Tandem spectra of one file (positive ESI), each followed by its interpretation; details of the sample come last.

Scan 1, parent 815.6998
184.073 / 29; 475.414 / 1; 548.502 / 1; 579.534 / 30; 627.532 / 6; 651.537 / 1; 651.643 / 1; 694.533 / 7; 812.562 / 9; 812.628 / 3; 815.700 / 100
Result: SM 42:1;O2, C47H95N2O6P, [M+H]+; sphingomyelin by its class-specific fragments. Retention 8.2 min.
Peaks:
- 184.073 C5H15NO4P+
- 815.700 C47H96N2O6P+ precursor

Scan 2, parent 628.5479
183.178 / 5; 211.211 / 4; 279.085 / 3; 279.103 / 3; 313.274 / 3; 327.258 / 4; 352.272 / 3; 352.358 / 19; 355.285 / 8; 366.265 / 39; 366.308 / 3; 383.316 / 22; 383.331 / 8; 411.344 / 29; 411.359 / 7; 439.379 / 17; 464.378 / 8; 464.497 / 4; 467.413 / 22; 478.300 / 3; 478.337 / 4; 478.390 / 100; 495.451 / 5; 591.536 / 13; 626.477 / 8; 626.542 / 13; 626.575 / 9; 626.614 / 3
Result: Level 3: TG 34:0 | C37H70O6 | [M+NH4]+. Retention 8.2 min.
Peaks:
- 352.358 C23H46NO+
- 355.285 C21H39O4+
- 383.316 C23H43O4+
- 411.344 C25H47O4+
- 439.379 C27H51O4+

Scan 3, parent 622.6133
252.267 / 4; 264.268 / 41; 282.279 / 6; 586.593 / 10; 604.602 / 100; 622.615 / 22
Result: Cer 18:1;O2/22:0, C40H79NO3, [M+H]+; ceramide by its class-specific fragments. Retention 8.4 min.
Peaks:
- 264.268 C18H34N+
- 282.279 C18H36NO+
- 586.593 C40H76NO+ loss of 2 H2O
- 604.602 C40H78NO2+ loss of H2O
- 622.615 C40H80NO3+ precursor

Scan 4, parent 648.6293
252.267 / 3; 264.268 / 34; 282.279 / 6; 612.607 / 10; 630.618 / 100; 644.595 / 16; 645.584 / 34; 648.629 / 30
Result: [M+H]+ of Cer 18:1;O2/24:1, C42H81NO3 (rule-based lipid annotation). Retention 8.4 min.
Peaks:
- 264.268 C18H34N+
- 282.279 C18H36NO+
- 612.607 C42H78NO+ loss of 2 H2O
- 630.618 C42H80NO2+ loss of H2O
- 648.629 C42H82NO3+ precursor

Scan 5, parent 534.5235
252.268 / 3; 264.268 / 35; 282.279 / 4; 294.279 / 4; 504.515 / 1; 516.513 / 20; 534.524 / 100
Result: Ion formula C35H68NO2+; adduct and structure open. Likely class: Sphingolipids. Retention 8.5 min.
Peaks:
- 252.268 C17H34N+
- 264.268 C18H34N+
- 282.279 C18H36NO+
- 294.279 C19H36NO+
- 516.513 C35H66NO+ loss of H2O
- 534.524 C35H68NO2+ precursor

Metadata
Species: Mus musculus
This injection: time: 1 year old; method: QTOF positive mode; genotype: ABCA1/ABCG1 double knockout, macrophage specific (LysM Cre); material: retinal tissue; sex: female
Study: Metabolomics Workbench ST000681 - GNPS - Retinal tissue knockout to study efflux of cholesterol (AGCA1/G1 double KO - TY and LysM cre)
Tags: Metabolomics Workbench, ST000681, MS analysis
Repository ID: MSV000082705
